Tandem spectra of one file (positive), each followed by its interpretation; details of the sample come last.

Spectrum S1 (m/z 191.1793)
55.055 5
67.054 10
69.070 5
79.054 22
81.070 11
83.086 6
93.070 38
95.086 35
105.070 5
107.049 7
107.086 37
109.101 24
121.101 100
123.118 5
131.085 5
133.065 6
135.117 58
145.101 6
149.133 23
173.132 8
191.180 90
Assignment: Ion formula C14H23+; adduct and structure open. RT = 6.3 min.
Fragment ions: 191.180 precursor; 149.133 C11H17+; 135.117 C10H15+; 121.101 C9H13+; 109.101 C8H13+; 107.086 C8H11+; 105.070 C8H9+; 95.086 C7H11+; 93.070 C7H9+; 83.086 C6H11+; 81.070 C6H9+; 79.054 C6H7+; 69.070 C5H9+; 67.054 C5H7+; 55.055 C4H7+

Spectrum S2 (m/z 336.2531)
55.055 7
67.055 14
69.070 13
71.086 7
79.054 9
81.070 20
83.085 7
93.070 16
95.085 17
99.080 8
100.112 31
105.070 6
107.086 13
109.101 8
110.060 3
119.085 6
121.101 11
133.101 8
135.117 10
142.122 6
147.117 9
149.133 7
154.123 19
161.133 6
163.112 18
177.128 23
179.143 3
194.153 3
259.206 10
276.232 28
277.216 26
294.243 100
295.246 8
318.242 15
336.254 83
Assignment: Ion formula C20H34NO3+; adduct and structure open. RT = 6.3 min.
Fragment ions: 336.254 precursor; 294.243 C18H32NO2+; 277.216 C18H29O2+; 276.232 C18H30NO+; 259.206 C18H27O+; 177.128 C12H17O+; 163.112 C11H15O+; 161.133 C12H17+; 154.123 C9H16NO+; 149.133 C11H17+; 147.117 C11H15+; 142.122 C8H16NO+; 135.117 C10H15+; 133.101 C10H13+; 121.101 C9H13+; 119.085 C9H11+; 109.101 C8H13+; 107.086 C8H11+; 105.070 C8H9+; 100.112 C6H14N+; 99.080 C6H11O+; 95.085 C7H11+; 93.070 C7H9+; 83.085 C6H11+; 81.070 C6H9+; 79.054 C6H7+; 71.086 C5H11+; 69.070 C5H9+; 67.055 C5H7+; 55.055 C4H7+

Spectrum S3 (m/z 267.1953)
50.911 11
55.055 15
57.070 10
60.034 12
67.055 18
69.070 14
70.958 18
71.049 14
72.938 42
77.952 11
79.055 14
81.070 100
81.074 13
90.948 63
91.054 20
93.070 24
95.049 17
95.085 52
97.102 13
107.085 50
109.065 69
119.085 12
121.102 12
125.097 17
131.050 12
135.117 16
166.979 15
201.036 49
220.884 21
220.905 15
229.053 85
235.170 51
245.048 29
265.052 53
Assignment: Ion formula C16H27O3+; adduct and structure open. RT = 6.3 min.
Structure candidates for C16H26O3 [M+H]+, most likely first: COC1CCC(C)=CCC(C)(C)C=CC(=O)C1CO 0.10; C=C(CCC(=O)OC)C1CC(C)(C)C1CCC(C)=O 0.08; Juvenile hormone II acid, CCC1(C)OC1CCC(C)=CCCC(C)=CC(=O)O 0.07; CCC(=CCCC(C)=CC(=O)O)CCC1OC1(C)C 0.06; not listed 0.69
Fragment ions: 235.170 C15H23O2+; 135.117 C10H15+; 125.097 C8H13O+; 121.102 C9H13+; 119.085 C9H11+; 109.065 C7H9O+; 107.085 C8H11+; 97.102 C7H13+; 95.085 C7H11+; 95.049 C6H7O+; 93.070 C7H9+; 91.054 C7H7+; 81.070 C6H9+; 79.055 C6H7+; 71.049 C4H7O+; 69.070 C5H9+; 67.055 C5H7+; 57.070 C4H9+; 55.055 C4H7+

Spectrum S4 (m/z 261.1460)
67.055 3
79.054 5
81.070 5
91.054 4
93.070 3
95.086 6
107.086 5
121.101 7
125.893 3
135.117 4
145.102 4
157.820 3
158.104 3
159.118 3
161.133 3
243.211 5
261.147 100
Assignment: Ion formula C14H22NaO3+; adduct and structure open. This ion alone may not settle the call. RT = 6.4 min.
Fragment ions: 261.147 precursor; 161.133 C12H17+; 159.118 C12H15+; 145.102 C11H13+; 135.117 C10H15+; 121.101 C9H13+; 107.086 C8H11+; 95.086 C7H11+; 93.070 C7H9+; 91.054 C7H7+; 81.070 C6H9+; 79.054 C6H7+; 67.055 C5H7+

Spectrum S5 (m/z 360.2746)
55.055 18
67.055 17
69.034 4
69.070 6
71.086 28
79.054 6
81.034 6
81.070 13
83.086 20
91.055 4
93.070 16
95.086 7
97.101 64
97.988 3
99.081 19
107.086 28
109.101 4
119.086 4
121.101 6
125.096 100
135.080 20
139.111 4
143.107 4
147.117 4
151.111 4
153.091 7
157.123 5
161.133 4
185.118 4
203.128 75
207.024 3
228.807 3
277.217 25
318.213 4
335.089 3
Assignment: Best ion formula, uncertain: C19H38NO5+. RT = 6.4 min.
Fragment ions: 277.217 C18H29O2+; 203.128 C10H19O4+; 185.118 C10H17O3+; 157.123 C9H17O2+; 153.091 C9H13O2+; 151.111 C10H15O+; 135.080 C9H11O+; 125.096 C8H13O+; 121.101 C9H13+; 119.086 C9H11+; 107.086 C8H11+; 99.081 C6H11O+; 97.101 C7H13+; 95.086 C7H11+; 93.070 C7H9+; 83.086 C6H11+; 81.070 C6H9+; 81.034 C5H5O+; 79.054 C6H7+; 71.086 C5H11+; 69.070 C5H9+; 67.055 C5H7+; 55.055 C4H7+

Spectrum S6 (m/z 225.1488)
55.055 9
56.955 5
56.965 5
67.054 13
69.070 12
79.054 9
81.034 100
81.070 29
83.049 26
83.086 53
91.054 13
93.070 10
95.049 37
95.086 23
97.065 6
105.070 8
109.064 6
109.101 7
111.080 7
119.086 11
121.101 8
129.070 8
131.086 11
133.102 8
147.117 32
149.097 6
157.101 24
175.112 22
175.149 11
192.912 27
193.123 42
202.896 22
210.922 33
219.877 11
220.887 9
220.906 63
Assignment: Ion C13H21O3+, likely [M+H]+ of C13H20O3; structure open. RT = 6.5 min.
Structure candidates for C13H20O3 [M+H]+, most likely first: methyl 8-(furan-2-yl)octanoate, COC(=O)CCCCCCCc1ccco1 0.46; 1-(furan-2-yl)-6-methoxy-6-methylheptan-3-one, COC(C)(C)CCC(=O)CCc1ccco1 0.04; not listed 0.50
Fragment ions: 193.123 C12H17O2+; 175.112 C12H15O+; 157.101 C12H13+; 149.097 C10H13O+; 147.117 C11H15+; 133.102 C10H13+; 131.086 C10H11+; 129.070 C10H9+; 121.101 C9H13+; 119.086 C9H11+; 111.080 C7H11O+; 109.101 C8H13+; 109.064 C7H9O+; 105.070 C8H9+; 97.065 C6H9O+; 95.086 C7H11+; 95.049 C6H7O+; 93.070 C7H9+; 91.054 C7H7+; 83.086 C6H11+; 83.049 C5H7O+; 81.070 C6H9+; 81.034 C5H5O+; 79.054 C6H7+; 69.070 C5H9+; 67.054 C5H7+; 55.055 C4H7+

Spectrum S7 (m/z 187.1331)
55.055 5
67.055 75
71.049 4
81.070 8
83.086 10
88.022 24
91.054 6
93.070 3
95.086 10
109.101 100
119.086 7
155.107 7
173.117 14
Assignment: Ion C10H19O3+, likely [M+H]+ of C10H18O3; structure open. RT = 6.5 min.
Structure candidates for C10H18O3 [M+H]+, most likely first: Methyl 9-oxononanoate, COC(=O)CCCCCCCC=O 0.33; not listed 0.67
Fragment ions: 173.117 C9H17O3+; 155.107 C9H15O2+; 119.086 C9H11+; 109.101 C8H13+; 95.086 C7H11+; 91.054 C7H7+; 83.086 C6H11+; 81.070 C6H9+; 71.049 C4H7O+; 67.055 C5H7+; 55.055 C4H7+

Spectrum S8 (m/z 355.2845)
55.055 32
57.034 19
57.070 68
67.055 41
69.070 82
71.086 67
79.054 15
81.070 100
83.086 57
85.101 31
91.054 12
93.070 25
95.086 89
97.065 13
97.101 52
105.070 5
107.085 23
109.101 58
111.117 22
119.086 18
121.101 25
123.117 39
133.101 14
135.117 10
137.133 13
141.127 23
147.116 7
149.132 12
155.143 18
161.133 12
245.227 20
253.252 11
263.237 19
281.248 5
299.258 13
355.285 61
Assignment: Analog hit: MG 18:1 | [M+H-H2O]+ | delta +15.9949 | +O. Ion formula C21H39O4+. Probably an extra oxygen (hydroxylated or oxidized form); the site is not known. The formula is firmer than the structure. RT = 6.5 min.
Fragment ions: 355.285 precursor; 281.248 C18H33O2+; 263.237 C18H31O+; 149.132 C11H17+; 137.133 C10H17+; 135.117 C10H15+; 133.101 C10H13+; 123.117 C9H15+; 121.101 C9H13+; 111.117 C8H15+; 109.101 C8H13+; 107.085 C8H11+; 105.070 C8H9+; 97.101 C7H13+; 97.065 C6H9O+; 95.086 C7H11+; 93.070 C7H9+; 91.054 C7H7+; 85.101 C6H13+; 83.086 C6H11+; 81.070 C6H9+; 79.054 C6H7+; 71.086 C5H11+; 69.070 C5H9+; 67.055 C5H7+; 57.070 C4H9+; 57.034 C3H5O+; 55.055 C4H7+

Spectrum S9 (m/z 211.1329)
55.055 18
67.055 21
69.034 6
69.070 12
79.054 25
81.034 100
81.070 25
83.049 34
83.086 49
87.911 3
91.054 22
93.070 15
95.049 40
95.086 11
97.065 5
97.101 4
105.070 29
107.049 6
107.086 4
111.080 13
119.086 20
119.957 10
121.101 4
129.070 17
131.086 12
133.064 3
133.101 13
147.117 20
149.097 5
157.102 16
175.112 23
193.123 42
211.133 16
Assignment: Ion formula C12H19O3+; adduct and structure open. RT = 6.6 min.
Structure candidates for C12H18O3 [M+H]+, most likely first: 2-furan-octanoic acid, O=C(O)CCCCCCCc1ccco1 0.29; not listed 0.71
Fragment ions: 211.133 precursor; 193.123 C12H17O2+; 175.112 C12H15O+; 157.102 C12H13+; 149.097 C10H13O+; 147.117 C11H15+; 133.101 C10H13+; 131.086 C10H11+; 129.070 C10H9+; 121.101 C9H13+; 119.086 C9H11+; 111.080 C7H11O+; 107.086 C8H11+; 107.049 C7H7O+; 105.070 C8H9+; 97.101 C7H13+; 97.065 C6H9O+; 95.086 C7H11+; 95.049 C6H7O+; 93.070 C7H9+; 91.054 C7H7+; 83.086 C6H11+; 83.049 C5H7O+; 81.070 C6H9+; 81.034 C5H5O+; 79.054 C6H7+; 69.070 C5H9+; 69.034 C4H5O+; 67.055 C5H7+; 55.055 C4H7+

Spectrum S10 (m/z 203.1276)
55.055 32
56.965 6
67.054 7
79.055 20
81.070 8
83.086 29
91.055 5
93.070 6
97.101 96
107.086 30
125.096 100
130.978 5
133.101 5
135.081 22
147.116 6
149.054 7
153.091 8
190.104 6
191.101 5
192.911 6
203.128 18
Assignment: Ion C10H19O4+, likely [M+H]+ of C10H18O4; structure open. RT = 6.6 min.
Structure candidates for C10H18O4 [M+H]+, most likely first: COC(=O)CCCCCCCC(=O)O 0.51; Sebacic acid, O=C(O)CCCCCCCCC(=O)O 0.09; not listed 0.40
Fragment ions: 203.128 precursor; 153.091 C9H13O2+; 135.081 C9H11O+; 125.096 C8H13O+; 107.086 C8H11+; 97.101 C7H13+; 93.070 C7H9+; 91.055 C7H7+; 83.086 C6H11+; 81.070 C6H9+; 79.055 C6H7+; 67.054 C5H7+; 55.055 C4H7+

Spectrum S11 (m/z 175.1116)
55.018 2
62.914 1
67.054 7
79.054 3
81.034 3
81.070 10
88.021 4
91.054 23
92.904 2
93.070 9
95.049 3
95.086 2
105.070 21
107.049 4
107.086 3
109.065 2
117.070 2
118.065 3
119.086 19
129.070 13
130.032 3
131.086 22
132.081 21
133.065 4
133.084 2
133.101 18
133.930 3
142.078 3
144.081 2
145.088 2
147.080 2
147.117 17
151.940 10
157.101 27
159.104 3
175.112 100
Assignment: Ion formula C12H15O+; adduct and structure open. May be an in-source fragment. Co-elutes with S9, which gives this ion as a fragment: possibly formed in the source. RT = 6.6 min.
Fragment ions: 175.112 precursor; 157.101 C12H13+; 147.117 C11H15+; 147.080 C10H11O+; 142.078 C11H10+•; 133.101 C10H13+; 133.065 C9H9O+; 131.086 C10H11+; 129.070 C10H9+; 119.086 C9H11+; 117.070 C9H9+; 109.065 C7H9O+; 107.086 C8H11+; 107.049 C7H7O+; 105.070 C8H9+; 95.086 C7H11+; 95.049 C6H7O+; 93.070 C7H9+; 91.054 C7H7+; 81.070 C6H9+; 81.034 C5H5O+; 79.054 C6H7+; 67.054 C5H7+; 55.018 C3H3O+

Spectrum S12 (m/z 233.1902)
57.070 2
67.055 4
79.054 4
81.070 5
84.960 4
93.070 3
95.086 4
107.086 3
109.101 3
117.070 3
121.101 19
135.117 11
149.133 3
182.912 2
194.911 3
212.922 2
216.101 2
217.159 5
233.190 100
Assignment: Ion formula C16H25O+; adduct and structure open. RT = 6.7 min.
Fragment ions: 233.190 precursor; 217.159 C15H21O+; 149.133 C11H17+; 135.117 C10H15+; 121.101 C9H13+; 117.070 C9H9+; 109.101 C8H13+; 107.086 C8H11+; 95.086 C7H11+; 93.070 C7H9+; 81.070 C6H9+; 79.054 C6H7+; 67.055 C5H7+; 57.070 C4H9+

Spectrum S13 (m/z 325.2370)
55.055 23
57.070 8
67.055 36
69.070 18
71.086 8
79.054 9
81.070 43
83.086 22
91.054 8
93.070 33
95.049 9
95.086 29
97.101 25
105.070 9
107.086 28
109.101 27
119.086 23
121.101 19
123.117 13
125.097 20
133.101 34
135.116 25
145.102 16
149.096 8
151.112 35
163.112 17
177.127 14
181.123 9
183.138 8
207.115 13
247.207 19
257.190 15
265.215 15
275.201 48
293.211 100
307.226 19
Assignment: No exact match. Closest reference: FA 18:2;O3 ([M+H-H2O]+ 311.2217), shifted by +14.0157 (+CH2). That gives C19H33O4+. The scaffold is a hypothesis. RT = 7.0 min.
Fragment ions: 307.226 C19H31O3+; 293.211 C18H29O3+; 275.201 C18H27O2+; 257.190 C18H25O+; 177.127 C12H17O+; 163.112 C11H15O+; 151.112 C10H15O+; 149.096 C10H13O+; 145.102 C11H13+; 135.116 C10H15+; 133.101 C10H13+; 125.097 C8H13O+; 123.117 C9H15+; 121.101 C9H13+; 119.086 C9H11+; 109.101 C8H13+; 107.086 C8H11+; 105.070 C8H9+; 97.101 C7H13+; 95.086 C7H11+; 95.049 C6H7O+; 93.070 C7H9+; 91.054 C7H7+; 83.086 C6H11+; 81.070 C6H9+; 79.054 C6H7+; 69.070 C5H9+; 67.055 C5H7+; 55.055 C4H7+

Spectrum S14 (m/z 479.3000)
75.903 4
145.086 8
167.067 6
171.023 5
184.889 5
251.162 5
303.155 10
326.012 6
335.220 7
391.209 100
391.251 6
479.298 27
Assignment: Unassigned. RT = 7.0 min

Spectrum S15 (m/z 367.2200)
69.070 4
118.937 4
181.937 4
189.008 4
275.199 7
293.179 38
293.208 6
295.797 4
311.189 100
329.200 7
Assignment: Unassigned. RT = 7.0 min

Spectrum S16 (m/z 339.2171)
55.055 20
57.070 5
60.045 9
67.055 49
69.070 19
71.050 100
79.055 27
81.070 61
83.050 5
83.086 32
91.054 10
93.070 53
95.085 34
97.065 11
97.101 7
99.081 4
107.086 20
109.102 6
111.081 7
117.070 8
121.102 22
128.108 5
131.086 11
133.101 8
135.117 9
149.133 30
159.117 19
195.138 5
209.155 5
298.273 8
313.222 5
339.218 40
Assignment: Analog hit: Prostaglandin H1 | CCCCCC(O)C=CC1C2CC(OO2)C1CCCCCCC(=O)O | [M+H-H2O]+ | delta +1.9793 | +O -CH2. Ion formula C19H31O5+. The link is tentative. RT = 7.0 min.
Fragment ions: 339.218 precursor; 149.133 C11H17+; 135.117 C10H15+; 133.101 C10H13+; 131.086 C10H11+; 121.102 C9H13+; 117.070 C9H9+; 111.081 C7H11O+; 109.102 C8H13+; 107.086 C8H11+; 99.081 C6H11O+; 97.101 C7H13+; 97.065 C6H9O+; 95.085 C7H11+; 93.070 C7H9+; 91.054 C7H7+; 83.086 C6H11+; 83.050 C5H7O+; 81.070 C6H9+; 79.055 C6H7+; 71.050 C4H7O+; 69.070 C5H9+; 67.055 C5H7+; 57.070 C4H9+; 55.055 C4H7+

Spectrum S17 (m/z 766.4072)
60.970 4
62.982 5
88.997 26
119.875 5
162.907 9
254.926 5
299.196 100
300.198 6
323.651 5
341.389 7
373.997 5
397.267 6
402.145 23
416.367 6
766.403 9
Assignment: Unknown. RT = 7.0 min

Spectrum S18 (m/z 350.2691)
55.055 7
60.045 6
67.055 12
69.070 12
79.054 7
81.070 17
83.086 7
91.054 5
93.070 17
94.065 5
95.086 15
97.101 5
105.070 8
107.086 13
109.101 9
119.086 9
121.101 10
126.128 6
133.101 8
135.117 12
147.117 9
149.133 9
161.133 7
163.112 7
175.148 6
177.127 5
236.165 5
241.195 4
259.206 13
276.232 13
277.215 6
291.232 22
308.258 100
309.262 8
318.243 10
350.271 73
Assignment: Ion formula C21H36NO3+; adduct and structure open. RT = 7.2 min.
Fragment ions: 350.271 precursor; 318.243 C20H32NO2+; 308.258 C19H34NO2+; 291.232 C19H31O2+; 276.232 C18H30NO+; 259.206 C18H27O+; 241.195 C18H25+; 236.165 C14H22NO2+; 177.127 C12H17O+; 175.148 C13H19+; 163.112 C11H15O+; 161.133 C12H17+; 149.133 C11H17+; 147.117 C11H15+; 135.117 C10H15+; 133.101 C10H13+; 126.128 C8H16N+; 121.101 C9H13+; 119.086 C9H11+; 109.101 C8H13+; 107.086 C8H11+; 105.070 C8H9+; 97.101 C7H13+; 95.086 C7H11+; 94.065 C6H8N+; 93.070 C7H9+; 91.054 C7H7+; 83.086 C6H11+; 81.070 C6H9+; 79.054 C6H7+; 69.070 C5H9+; 67.055 C5H7+; 60.045 C2H6NO+; 55.055 C4H7+

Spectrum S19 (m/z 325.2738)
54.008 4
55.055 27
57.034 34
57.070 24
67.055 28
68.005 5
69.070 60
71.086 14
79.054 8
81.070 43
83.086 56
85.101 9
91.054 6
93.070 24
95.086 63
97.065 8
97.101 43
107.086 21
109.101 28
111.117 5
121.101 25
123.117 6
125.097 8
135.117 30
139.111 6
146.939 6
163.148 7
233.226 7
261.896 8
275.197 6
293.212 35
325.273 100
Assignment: Ion formula C20H37O3+; adduct and structure open. Likely class: Glycerolipids. RT = 7.3 min.
Fragment ions: 325.273 precursor; 233.226 C17H29+; 163.148 C12H19+; 135.117 C10H15+; 125.097 C8H13O+; 123.117 C9H15+; 121.101 C9H13+; 111.117 C8H15+; 109.101 C8H13+; 107.086 C8H11+; 97.101 C7H13+; 97.065 C6H9O+; 95.086 C7H11+; 93.070 C7H9+; 91.054 C7H7+; 85.101 C6H13+; 83.086 C6H11+; 81.070 C6H9+; 79.054 C6H7+; 71.086 C5H11+; 69.070 C5H9+; 67.055 C5H7+; 57.070 C4H9+; 57.034 C3H5O+; 55.055 C4H7+

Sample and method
Organism or sample type: Mus musculus
Acquired on: Q Exactive
Preparation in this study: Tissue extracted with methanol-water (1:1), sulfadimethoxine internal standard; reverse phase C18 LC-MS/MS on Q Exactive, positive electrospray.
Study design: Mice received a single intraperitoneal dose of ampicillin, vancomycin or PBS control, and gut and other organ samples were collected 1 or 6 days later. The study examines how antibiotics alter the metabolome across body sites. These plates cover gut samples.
Material: gallbladder
Extract: methanol-water (1:1)
Method: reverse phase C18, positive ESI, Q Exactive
Dataset: ABX 3D Mouse Plates 1-16
